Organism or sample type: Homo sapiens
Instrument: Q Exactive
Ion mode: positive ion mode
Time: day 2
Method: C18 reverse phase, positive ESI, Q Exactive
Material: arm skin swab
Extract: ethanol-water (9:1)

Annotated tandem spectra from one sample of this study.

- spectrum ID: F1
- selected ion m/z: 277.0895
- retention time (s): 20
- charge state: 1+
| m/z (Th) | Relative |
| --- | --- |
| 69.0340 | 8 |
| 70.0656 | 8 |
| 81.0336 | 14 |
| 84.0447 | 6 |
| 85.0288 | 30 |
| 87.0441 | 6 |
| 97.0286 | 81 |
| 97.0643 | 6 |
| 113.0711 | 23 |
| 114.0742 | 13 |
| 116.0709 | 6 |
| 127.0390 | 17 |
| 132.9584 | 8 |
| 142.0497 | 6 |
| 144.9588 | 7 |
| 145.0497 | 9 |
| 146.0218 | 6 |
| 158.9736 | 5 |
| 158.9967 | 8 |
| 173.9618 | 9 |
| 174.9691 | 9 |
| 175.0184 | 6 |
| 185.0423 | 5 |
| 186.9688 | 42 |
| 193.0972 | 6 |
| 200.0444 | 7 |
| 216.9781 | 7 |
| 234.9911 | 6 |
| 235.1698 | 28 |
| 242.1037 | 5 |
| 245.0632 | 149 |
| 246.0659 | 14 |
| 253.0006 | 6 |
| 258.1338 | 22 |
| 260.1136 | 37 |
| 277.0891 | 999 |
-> C9H18NaO8+; most likely C9H18O8 as [M+Na]+. No structure assigned.
Assigned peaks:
  69.0340 C4H5O+
  81.0336 C5H5O+
  85.0288 C4H5O2+
  87.0441 C4H7O2+
  97.0286 C5H5O2+
  127.0390 C6H7O3+
  145.0497 C6H9O4+
  245.0632 C8H14NaO7+ (loss of CH4O)
  277.0891 precursor
Candidates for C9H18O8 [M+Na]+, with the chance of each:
  2-methoxy-6-(1,2,3-trihydroxypropyl)oxane-3,4,5-triol, COC1OC(C(O)C(O)CO)C(O)C(O)C1O 0.10
  COC1(CO)OC(C(O)CO)C(O)C(O)C1O (in silico) 0.05
  something else 0.85

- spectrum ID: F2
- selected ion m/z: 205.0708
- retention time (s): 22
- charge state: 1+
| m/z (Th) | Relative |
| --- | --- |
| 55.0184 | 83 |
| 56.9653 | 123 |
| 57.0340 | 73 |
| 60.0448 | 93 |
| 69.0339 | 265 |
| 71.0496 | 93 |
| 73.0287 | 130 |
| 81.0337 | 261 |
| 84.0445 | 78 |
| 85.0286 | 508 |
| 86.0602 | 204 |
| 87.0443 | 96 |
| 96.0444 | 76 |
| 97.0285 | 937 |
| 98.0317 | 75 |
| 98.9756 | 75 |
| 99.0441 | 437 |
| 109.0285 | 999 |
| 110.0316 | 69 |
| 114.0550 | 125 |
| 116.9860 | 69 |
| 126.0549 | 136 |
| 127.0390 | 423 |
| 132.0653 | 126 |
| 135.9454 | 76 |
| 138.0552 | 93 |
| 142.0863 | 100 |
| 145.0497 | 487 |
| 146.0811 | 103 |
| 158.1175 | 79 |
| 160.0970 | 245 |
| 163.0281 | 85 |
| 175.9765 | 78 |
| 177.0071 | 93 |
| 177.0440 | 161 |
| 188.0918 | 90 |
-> Composition C8H13O6+; not identified further.
Assigned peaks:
  55.0184 C3H3O+
  57.0340 C3H5O+
  69.0339 C4H5O+
  71.0496 C4H7O+
  73.0287 C3H5O2+
  81.0337 C5H5O+
  85.0286 C4H5O2+
  87.0443 C4H7O2+
  97.0285 C5H5O2+
  99.0441 C5H7O2+
  109.0285 C6H5O2+ (loss of C2H8O4)
  127.0390 C6H7O3+ (loss of C2H6O3)
  145.0497 C6H9O4+ (loss of C2H4O2)

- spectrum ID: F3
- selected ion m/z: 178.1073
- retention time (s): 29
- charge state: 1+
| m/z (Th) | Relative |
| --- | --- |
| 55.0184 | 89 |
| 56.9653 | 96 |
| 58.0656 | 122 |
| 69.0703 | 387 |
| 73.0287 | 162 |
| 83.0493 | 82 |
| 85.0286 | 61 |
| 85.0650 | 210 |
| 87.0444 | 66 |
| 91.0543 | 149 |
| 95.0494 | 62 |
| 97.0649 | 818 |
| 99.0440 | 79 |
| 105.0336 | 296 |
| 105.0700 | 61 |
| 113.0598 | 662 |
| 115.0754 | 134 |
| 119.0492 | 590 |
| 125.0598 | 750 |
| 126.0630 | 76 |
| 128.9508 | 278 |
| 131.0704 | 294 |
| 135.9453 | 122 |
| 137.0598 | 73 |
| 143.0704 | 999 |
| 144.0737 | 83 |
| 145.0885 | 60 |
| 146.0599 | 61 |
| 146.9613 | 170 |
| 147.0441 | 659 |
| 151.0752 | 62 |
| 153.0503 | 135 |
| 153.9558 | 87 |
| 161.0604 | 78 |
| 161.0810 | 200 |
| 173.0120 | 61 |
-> C7H16NO4+; most likely C7H12O4 as [M+NH4]+. No structure assigned.
Assigned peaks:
  55.0184 C3H3O+
  69.0703 C5H9+
  73.0287 C3H5O2+
  83.0493 C5H7O+ (loss of C2H9NO3)
  85.0286 C4H5O2+ (loss of C3H11NO2)
  85.0650 C5H9O+ (loss of C2H7NO3)
  87.0444 C4H7O2+ (loss of C3H9NO2)
  95.0494 C6H7O+ (loss of CH9NO3)
  97.0649 C6H9O+ (loss of CH7NO3)
  99.0440 C5H7O2+ (loss of C2H9NO2)
  113.0598 C6H9O2+ (loss of CH7NO2)
  115.0754 C6H11O2+ (loss of CH5NO2)
  125.0598 C7H9O2+ (loss of 2 H2O + NH3)
  131.0704 C6H11O3+ (loss of CH5NO)
  143.0704 C7H11O3+ (loss of H2O + NH3)
  161.0810 C7H13O4+ (loss of NH3)

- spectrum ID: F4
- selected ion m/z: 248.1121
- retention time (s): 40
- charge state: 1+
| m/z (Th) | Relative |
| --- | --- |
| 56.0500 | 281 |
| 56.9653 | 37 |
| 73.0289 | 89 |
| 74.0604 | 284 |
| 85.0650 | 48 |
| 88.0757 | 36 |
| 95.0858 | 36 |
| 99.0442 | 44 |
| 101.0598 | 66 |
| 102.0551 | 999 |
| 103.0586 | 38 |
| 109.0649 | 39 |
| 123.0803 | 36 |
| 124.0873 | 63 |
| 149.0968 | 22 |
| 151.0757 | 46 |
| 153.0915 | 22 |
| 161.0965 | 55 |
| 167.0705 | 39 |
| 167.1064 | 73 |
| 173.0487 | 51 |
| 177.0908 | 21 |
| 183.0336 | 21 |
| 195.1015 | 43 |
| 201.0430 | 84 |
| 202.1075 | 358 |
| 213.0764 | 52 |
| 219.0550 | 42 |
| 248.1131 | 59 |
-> Ion formula probably C10H18NO6+. Likely class: Carboxylic acids and derivatives.
Assigned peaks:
  56.0500 C3H6N+
  73.0289 C3H5O2+
  74.0604 C3H8NO+
  85.0650 C5H9O+
  99.0442 C5H7O2+
  101.0598 C5H9O2+
  102.0551 C4H8NO2+
  151.0757 C9H11O2+ (loss of CH7NO4)
  202.1075 C9H16NO4+ (loss of CH2O2)
  213.0764 C10H13O5+ (loss of H2O + NH3)
  248.1131 precursor

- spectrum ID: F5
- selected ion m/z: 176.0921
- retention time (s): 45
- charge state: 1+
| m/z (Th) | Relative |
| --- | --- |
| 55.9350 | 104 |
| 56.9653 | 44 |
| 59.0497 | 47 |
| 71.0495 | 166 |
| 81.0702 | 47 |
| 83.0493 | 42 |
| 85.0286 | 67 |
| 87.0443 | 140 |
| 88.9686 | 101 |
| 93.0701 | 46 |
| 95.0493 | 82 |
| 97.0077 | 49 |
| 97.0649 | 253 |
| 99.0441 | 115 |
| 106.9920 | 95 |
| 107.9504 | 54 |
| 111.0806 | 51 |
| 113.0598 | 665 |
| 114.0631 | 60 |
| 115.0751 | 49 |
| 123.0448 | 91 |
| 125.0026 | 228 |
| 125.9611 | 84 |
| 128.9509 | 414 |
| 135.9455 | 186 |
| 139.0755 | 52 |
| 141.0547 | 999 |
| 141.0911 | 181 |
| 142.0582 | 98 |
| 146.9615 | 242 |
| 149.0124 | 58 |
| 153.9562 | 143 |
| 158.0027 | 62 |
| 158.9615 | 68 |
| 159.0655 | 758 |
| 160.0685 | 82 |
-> Composition C7H14NO4+; not identified further.
Assigned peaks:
  59.0497 C3H7O+
  71.0495 C4H7O+
  81.0702 C6H9+ (loss of CH5NO4)
  83.0493 C5H7O+ (loss of C2H7NO3)
  85.0286 C4H5O2+ (loss of C3H9NO2)
  87.0443 C4H7O2+ (loss of C3H7NO2)
  95.0493 C6H7O+ (loss of CH7NO3)
  97.0649 C6H9O+ (loss of CH5NO3)
  99.0441 C5H7O2+ (loss of C2H7NO2)
  113.0598 C6H9O2+ (loss of CH5NO2)
  115.0751 C6H11O2+ (loss of CH3NO2)
  123.0448 C7H7O2+ (loss of 2 H2O + NH3)
  141.0547 C7H9O3+ (loss of H2O + NH3)
  159.0655 C7H11O4+ (loss of NH3)

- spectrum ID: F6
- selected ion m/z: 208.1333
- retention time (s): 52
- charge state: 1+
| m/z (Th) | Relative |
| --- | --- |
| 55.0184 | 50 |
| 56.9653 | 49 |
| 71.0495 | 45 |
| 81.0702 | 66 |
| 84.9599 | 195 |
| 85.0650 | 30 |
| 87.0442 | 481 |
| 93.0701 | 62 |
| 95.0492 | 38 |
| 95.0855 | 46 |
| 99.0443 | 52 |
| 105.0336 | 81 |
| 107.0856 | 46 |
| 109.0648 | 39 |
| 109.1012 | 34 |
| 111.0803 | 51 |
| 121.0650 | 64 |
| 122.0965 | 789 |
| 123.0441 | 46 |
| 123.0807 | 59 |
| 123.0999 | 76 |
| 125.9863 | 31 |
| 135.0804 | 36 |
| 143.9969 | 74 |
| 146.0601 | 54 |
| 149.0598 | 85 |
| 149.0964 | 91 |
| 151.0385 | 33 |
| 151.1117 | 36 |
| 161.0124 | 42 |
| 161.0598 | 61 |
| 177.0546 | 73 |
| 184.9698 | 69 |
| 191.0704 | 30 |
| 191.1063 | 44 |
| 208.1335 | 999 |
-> Composition C12H18NO2+; not identified further.
Assigned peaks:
  55.0184 C3H3O+
  71.0495 C4H7O+
  81.0702 C6H9+
  87.0442 C4H7O2+
  93.0701 C7H9+
  95.0492 C6H7O+
  95.0855 C7H11+
  99.0443 C5H7O2+
  105.0336 C7H5O+
  107.0856 C8H11+
  109.0648 C7H9O+ (loss of C5H9NO)
  109.1012 C8H13+ (loss of C4H5NO2)
  111.0803 C7H11O+ (loss of C5H7NO)
  121.0650 C8H9O+ (loss of C4H9NO)
  122.0965 C8H12N+ (loss of C4H6O2)
  123.0441 C7H7O2+ (loss of C5H11N)
  135.0804 C9H11O+ (loss of C3H7NO)
  146.0601 C9H8NO+ (loss of C3H10O)
  149.0598 C9H9O2+ (loss of C3H9N)
  149.0964 C10H13O+ (loss of C2H5NO)
  151.1117 C10H15O+ (loss of C2H3NO)
  191.1063 C12H15O2+ (loss of NH3)
  208.1335 precursor

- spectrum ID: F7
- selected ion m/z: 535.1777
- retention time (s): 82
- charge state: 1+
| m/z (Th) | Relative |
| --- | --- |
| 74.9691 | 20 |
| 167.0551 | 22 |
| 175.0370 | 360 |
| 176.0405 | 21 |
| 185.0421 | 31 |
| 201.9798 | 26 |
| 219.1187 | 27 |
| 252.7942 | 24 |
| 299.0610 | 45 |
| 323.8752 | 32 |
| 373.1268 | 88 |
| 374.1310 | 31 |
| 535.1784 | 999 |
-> Composition C24H32NaO12+; not identified further.
Assigned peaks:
  167.0551 C5H11O6+
  175.0370 C8H8NaO3+
  185.0421 C6H10NaO5+
  299.0610 C9H15O11+
  373.1268 C18H22NaO7+
  535.1784 precursor

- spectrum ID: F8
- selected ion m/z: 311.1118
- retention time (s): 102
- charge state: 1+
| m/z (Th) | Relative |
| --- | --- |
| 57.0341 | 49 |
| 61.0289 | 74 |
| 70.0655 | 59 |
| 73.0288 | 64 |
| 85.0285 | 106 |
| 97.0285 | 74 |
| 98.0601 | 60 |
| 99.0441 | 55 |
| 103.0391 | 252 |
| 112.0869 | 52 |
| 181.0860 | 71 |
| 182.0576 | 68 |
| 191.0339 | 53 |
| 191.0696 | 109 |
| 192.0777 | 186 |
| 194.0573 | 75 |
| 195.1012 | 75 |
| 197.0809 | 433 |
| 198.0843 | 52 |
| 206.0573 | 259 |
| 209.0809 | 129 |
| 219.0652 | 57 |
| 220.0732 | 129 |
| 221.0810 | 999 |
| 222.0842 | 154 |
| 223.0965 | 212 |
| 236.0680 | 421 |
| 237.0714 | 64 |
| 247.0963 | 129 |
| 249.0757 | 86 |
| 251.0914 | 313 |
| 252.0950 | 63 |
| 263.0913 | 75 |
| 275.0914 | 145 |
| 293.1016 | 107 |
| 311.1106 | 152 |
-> Composition C15H19O7+; not identified further.
Assigned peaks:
  57.0341 C3H5O+
  61.0289 C2H5O2+
  73.0288 C3H5O2+
  85.0285 C4H5O2+
  97.0285 C5H5O2+
  99.0441 C5H7O2+
  103.0391 C4H7O3+
  181.0860 C10H13O3+
  191.0339 C10H7O4+
  191.0696 C11H11O3+
  192.0777 C11H12O3+•
  195.1012 C11H15O3+
  197.0809 C10H13O4+
  206.0573 C11H10O4+•
  209.0809 C11H13O4+
  219.0652 C12H11O4+ (loss of C3H8O3)
  220.0732 C12H12O4+•
  221.0810 C12H13O4+ (loss of C3H6O3)
  223.0965 C12H15O4+ (loss of C3H4O3)
  236.0680 C12H12O5+•
  247.0963 C14H15O4+ (loss of CH2O2 + H2O)
  249.0757 C13H13O5+ (loss of C2H6O2)
  251.0914 C13H15O5+ (loss of C2H4O2)
  263.0913 C14H15O5+ (loss of CH4O2)
  275.0914 C15H15O5+ (loss of 2 H2O)
  293.1016 C15H17O6+ (loss of H2O)
  311.1106 precursor

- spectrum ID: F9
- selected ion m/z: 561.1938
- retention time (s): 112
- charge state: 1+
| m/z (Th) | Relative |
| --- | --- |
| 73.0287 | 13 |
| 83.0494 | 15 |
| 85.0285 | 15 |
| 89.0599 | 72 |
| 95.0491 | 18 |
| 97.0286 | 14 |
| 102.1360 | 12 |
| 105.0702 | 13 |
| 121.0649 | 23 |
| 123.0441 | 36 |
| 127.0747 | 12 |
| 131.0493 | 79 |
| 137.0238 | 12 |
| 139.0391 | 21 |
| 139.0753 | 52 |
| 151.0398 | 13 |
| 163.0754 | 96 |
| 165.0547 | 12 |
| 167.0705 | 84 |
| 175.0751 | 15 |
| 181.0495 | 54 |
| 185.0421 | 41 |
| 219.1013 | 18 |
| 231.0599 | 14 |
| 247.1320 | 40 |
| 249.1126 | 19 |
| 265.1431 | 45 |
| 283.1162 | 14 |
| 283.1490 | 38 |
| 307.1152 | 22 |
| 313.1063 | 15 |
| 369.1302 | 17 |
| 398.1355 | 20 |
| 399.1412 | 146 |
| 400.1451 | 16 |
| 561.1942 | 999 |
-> Composition C26H34NaO12+; not identified further.
Assigned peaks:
  73.0287 C3H5O2+
  83.0494 C5H7O+
  85.0285 C4H5O2+
  89.0599 C4H9O2+
  95.0491 C6H7O+
  97.0286 C5H5O2+
  105.0702 C8H9+
  121.0649 C8H9O+
  123.0441 C7H7O2+
  127.0747 C7H11O2+
  131.0493 C9H7O+
  137.0238 C7H5O3+
  139.0391 C7H7O3+
  139.0753 C8H11O2+
  151.0398 C8H7O3+
  163.0754 C10H11O2+
  165.0547 C9H9O3+
  167.0705 C9H11O3+
  175.0751 C11H11O2+
  181.0495 C9H9O4+
  185.0421 C6H10NaO5+
  219.1013 C13H15O3+
  249.1126 C14H17O4+
  265.1431 C15H21O4+
  283.1490 C22H19+
  307.1152 C14H20NaO6+
  369.1302 C19H22NaO6+
  398.1355 C20H23NaO7+•
  399.1412 C20H24NaO7+
  561.1942 precursor

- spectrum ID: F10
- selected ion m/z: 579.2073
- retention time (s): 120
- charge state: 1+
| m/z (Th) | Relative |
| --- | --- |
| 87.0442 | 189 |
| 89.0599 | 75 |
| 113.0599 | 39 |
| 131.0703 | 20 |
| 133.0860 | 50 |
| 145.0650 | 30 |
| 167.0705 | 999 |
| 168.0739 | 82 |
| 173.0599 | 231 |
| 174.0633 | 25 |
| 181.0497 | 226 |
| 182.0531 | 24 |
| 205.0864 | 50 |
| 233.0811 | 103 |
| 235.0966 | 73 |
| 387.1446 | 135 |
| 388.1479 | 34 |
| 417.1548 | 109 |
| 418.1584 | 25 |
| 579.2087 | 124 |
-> Composition C28H35O13+; not identified further. Likely class: Lignan glycosides.
Assigned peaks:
  87.0442 C4H7O2+
  89.0599 C4H9O2+
  133.0860 C6H13O3+
  167.0705 C9H11O3+
  173.0599 C11H9O2+
  181.0497 C9H9O4+
  205.0864 C12H13O3+
  233.0811 C13H13O4+
  235.0966 C13H15O4+
  387.1446 C21H23O7+
  417.1548 C22H25O8+
  579.2087 precursor
Candidates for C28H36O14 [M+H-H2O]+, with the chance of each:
  COc1cc(C2OCC3(OC4OC(CO)C(O)C(O)C4O)C(c4cc(OC)c(O)c(OC)c4)OCC23)cc(OC)c1O 0.15
  something else 0.85

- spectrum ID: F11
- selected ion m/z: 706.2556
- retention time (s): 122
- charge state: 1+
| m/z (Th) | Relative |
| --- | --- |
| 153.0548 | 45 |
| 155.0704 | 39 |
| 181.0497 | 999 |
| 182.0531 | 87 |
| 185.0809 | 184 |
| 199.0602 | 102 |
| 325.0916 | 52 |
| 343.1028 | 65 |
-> C30H44NO18+; most likely C30H40O18 as [M+NH4]+. No structure assigned. Likely class: Tannins.
Assigned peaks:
  153.0548 C8H9O3+
  181.0497 C9H9O4+
  185.0809 C9H13O4+
  199.0602 C9H11O5+
  325.0916 C15H17O8+
  343.1028 C15H19O9+

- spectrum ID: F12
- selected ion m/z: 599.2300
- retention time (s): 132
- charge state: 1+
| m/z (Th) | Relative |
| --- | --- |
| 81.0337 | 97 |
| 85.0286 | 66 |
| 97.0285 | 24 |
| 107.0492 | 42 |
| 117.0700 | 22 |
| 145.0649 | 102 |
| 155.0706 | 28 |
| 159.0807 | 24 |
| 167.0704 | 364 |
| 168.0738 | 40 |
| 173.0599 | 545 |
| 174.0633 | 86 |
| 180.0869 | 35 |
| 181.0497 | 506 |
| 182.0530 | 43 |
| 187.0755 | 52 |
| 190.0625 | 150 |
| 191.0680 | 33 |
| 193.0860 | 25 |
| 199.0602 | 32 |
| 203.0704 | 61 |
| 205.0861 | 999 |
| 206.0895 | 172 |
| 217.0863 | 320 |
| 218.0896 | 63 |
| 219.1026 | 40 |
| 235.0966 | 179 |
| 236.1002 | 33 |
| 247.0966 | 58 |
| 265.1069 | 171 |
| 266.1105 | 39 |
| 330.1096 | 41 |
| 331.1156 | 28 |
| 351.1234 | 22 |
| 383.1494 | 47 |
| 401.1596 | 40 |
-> C28H39O14+; most likely C28H38O14 as [M+H]+. No structure assigned.
Assigned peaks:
  81.0337 C5H5O+
  85.0286 C4H5O2+
  107.0492 C7H7O+
  145.0649 C10H9O+
  167.0704 C9H11O3+
  173.0599 C11H9O2+
  181.0497 C9H9O4+
  187.0755 C12H11O2+
  190.0625 C11H10O3+•
  203.0704 C12H11O3+
  205.0861 C12H13O3+
  217.0863 C13H13O3+
  219.1026 C13H15O3+
  235.0966 C13H15O4+
  247.0966 C14H15O4+
  265.1069 C14H17O5+

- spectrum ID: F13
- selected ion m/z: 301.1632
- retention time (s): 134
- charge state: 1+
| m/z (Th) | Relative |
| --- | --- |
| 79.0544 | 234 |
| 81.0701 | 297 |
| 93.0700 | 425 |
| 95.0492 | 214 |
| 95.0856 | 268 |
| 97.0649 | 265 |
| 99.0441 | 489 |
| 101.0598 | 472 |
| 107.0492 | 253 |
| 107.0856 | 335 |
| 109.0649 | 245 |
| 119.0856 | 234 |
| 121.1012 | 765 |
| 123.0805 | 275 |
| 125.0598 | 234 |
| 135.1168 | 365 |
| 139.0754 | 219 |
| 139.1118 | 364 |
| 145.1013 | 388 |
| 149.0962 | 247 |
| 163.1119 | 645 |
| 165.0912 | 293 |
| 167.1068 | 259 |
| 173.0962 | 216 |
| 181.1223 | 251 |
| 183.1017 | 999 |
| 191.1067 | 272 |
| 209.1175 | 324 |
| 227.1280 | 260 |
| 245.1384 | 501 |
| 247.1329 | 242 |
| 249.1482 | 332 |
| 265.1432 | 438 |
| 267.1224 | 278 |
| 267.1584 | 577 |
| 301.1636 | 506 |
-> Composition C15H25O6+; not identified further.
Assigned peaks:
  79.0544 C6H7+
  81.0701 C6H9+
  93.0700 C7H9+
  95.0492 C6H7O+
  95.0856 C7H11+
  97.0649 C6H9O+
  99.0441 C5H7O2+
  101.0598 C5H9O2+
  107.0492 C7H7O+
  107.0856 C8H11+
  109.0649 C7H9O+
  119.0856 C9H11+
  121.1012 C9H13+
  125.0598 C7H9O2+
  135.1168 C10H15+
  139.0754 C8H11O2+
  139.1118 C9H15O+
  145.1013 C11H13+
  149.0962 C10H13O+
  163.1119 C11H15O+
  165.0912 C10H13O2+
  167.1068 C10H15O2+
  173.0962 C12H13O+
  181.1223 C11H17O2+
  183.1017 C10H15O3+
  191.1067 C12H15O2+
  209.1175 C12H17O3+ (loss of C3H8O3)
  227.1280 C12H19O4+ (loss of C3H6O2)
  245.1384 C12H21O5+ (loss of C3H4O)
  247.1329 C15H19O3+ (loss of 3 H2O)
  265.1432 C15H21O4+ (loss of 2 H2O)
  267.1224 C14H19O5+ (loss of CH6O)
  301.1636 precursor

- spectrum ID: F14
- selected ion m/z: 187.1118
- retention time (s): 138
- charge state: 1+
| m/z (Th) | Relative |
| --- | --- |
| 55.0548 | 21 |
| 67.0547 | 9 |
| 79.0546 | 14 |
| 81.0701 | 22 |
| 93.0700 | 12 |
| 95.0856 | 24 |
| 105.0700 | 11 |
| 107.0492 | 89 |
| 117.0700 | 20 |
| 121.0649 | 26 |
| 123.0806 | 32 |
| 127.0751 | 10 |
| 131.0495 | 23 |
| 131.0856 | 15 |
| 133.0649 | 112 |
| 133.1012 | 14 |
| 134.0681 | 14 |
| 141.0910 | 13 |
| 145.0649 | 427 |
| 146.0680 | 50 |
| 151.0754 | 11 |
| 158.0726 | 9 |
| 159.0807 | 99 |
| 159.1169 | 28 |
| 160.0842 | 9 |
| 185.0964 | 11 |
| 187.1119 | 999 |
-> Composition C13H15O+; not identified further.
Assigned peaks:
  55.0548 C4H7+
  81.0701 C6H9+
  95.0856 C7H11+ (loss of C6H4O)
  107.0492 C7H7O+ (loss of C6H8)
  117.0700 C9H9+ (loss of C4H6O)
  121.0649 C8H9O+ (loss of C5H6)
  131.0495 C9H7O+ (loss of C4H8)
  133.0649 C9H9O+ (loss of C4H6)
  145.0649 C10H9O+ (loss of C3H6)
  159.0807 C11H11O+ (loss of C2H4)
  159.1169 C12H15+ (loss of CO)
  187.1119 precursor

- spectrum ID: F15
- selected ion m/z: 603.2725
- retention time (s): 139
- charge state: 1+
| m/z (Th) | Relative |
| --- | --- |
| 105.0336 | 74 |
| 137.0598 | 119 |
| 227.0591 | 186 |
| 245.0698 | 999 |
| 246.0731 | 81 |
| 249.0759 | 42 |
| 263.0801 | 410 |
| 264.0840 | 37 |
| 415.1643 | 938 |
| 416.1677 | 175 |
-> Unassigned.

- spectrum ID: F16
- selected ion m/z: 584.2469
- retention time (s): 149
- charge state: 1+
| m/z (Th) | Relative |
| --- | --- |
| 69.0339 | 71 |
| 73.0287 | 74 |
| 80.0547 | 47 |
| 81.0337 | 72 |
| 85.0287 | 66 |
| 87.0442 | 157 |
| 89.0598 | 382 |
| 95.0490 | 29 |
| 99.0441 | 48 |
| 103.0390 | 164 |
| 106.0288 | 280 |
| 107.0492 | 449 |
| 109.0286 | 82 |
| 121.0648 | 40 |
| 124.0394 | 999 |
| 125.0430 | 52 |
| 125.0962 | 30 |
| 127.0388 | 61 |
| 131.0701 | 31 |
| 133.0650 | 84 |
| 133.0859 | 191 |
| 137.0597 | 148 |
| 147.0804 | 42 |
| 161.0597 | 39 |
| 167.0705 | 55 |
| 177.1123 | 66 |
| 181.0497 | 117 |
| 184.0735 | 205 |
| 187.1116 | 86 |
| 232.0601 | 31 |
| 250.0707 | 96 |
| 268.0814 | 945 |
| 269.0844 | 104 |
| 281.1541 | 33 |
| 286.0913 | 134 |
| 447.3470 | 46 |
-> C31H38NO10+; most likely C31H37NO10 as [M+H]+. No structure assigned.
Assigned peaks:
  69.0339 C4H5O+
  73.0287 C3H5O2+
  81.0337 C5H5O+
  85.0287 C4H5O2+
  87.0442 C4H7O2+
  89.0598 C4H9O2+
  99.0441 C5H7O2+
  103.0390 C4H7O3+
  106.0288 C6H4NO+
  107.0492 C7H7O+
  109.0286 C6H5O2+
  121.0648 C8H9O+
  124.0394 C6H6NO2+
  127.0388 C6H7O3+
  133.0650 C9H9O+
  133.0859 C6H13O3+
  137.0597 C8H9O2+
  147.0804 C10H11O+
  167.0705 C9H11O3+
  177.1123 C8H17O4+
  181.0497 C9H9O4+
  184.0735 C9H12O4+•
  187.1116 C13H15O+
  250.0707 C12H12NO5+
  268.0814 C12H14NO6+
  286.0913 C12H16NO7+
Candidates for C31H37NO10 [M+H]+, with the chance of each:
  O=C(OCC1OC(OC(CCc2ccc(O)cc2)CC(O)CCc2ccc(O)cc2)C(O)C(O)C1O)c1cccnc1 (in silico) 0.20
  something else 0.80

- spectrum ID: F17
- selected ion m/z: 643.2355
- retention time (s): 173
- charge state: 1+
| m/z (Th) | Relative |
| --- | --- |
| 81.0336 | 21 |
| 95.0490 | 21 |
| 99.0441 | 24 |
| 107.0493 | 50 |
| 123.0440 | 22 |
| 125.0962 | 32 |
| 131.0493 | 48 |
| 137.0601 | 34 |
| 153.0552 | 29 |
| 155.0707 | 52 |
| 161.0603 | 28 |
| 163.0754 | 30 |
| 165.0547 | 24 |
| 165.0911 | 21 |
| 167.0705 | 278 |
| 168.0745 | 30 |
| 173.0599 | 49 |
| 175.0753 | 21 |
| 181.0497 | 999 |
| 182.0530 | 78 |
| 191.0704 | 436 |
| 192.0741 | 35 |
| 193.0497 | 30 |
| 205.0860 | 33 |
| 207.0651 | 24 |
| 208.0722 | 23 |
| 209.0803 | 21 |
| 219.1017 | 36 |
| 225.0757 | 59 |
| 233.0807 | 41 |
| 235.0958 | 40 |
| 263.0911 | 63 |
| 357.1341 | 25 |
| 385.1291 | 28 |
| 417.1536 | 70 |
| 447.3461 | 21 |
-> C33H39O13+; most likely C33H38O13 as [M+H]+. No structure assigned. Likely class: Furanoid lignans.
Assigned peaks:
  107.0493 C7H7O+
  131.0493 C9H7O+
  155.0707 C8H11O3+
  167.0705 C9H11O3+
  173.0599 C11H9O2+
  181.0497 C9H9O4+
  191.0704 C11H11O3+
  225.0757 C11H13O5+
  233.0807 C13H13O4+
  263.0911 C14H15O5+
  417.1536 C22H25O8+

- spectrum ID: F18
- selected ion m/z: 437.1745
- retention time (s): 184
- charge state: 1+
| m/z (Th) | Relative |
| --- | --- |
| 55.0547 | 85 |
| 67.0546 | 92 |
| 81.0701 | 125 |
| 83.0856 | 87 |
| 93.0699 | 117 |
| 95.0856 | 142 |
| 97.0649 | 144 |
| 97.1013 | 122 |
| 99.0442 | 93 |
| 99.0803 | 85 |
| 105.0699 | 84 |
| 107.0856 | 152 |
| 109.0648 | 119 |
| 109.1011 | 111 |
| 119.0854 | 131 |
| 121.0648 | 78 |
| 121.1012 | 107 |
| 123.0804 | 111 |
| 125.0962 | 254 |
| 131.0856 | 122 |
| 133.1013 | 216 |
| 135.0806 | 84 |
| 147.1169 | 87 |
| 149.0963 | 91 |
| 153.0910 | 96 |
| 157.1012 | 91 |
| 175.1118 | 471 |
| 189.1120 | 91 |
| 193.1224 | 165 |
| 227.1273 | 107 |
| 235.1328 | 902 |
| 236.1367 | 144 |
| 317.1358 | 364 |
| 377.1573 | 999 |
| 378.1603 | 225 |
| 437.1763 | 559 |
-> C20H30NaO9+; most likely C20H30O9 as [M+Na]+. No structure assigned. Likely class: Carboxylic acids and derivatives.
Assigned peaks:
  55.0547 C4H7+
  67.0546 C5H7+
  81.0701 C6H9+
  83.0856 C6H11+
  93.0699 C7H9+
  95.0856 C7H11+
  97.0649 C6H9O+
  97.1013 C7H13+
  99.0442 C5H7O2+
  99.0803 C6H11O+
  105.0699 C8H9+
  107.0856 C8H11+
  109.0648 C7H9O+
  109.1011 C8H13+
  119.0854 C9H11+
  121.0648 C8H9O+
  121.1012 C9H13+
  131.0856 C10H11+
  133.1013 C10H13+
  135.0806 C9H11O+
  147.1169 C11H15+
  149.0963 C10H13O+
  153.0910 C9H13O2+
  157.1012 C12H13+
  175.1118 C12H15O+
  189.1120 C9H17O4+
  193.1224 C12H17O2+
  227.1273 C12H19O4+
  235.1328 C14H19O3+
  317.1358 C16H22NaO5+
  377.1573 C18H26NaO7+ (loss of C2H4O2)
  437.1763 precursor
Candidates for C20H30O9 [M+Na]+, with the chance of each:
  C=C(CCOC(C)=O)CC1CC(OC(C)=O)C(OC(C)=O)C(CCOC(C)=O)O1 0.11
  CC(=O)OC(C)CC(CC(CC1CC2CC(CC(=O)O2)O1)OC(C)=O)OC(C)=O (in silico) 0.09
  CC(=O)OC(C)CC(CC(CC1CC(OC(C)=O)C=CO1)OC(C)=O)OC(C)=O (in silico) 0.05
  C=CC(CC(COC(C)=O)OC(C)=O)OC(C=C)CC(COC(C)=O)OC(C)=O 0.04
  something else 0.71
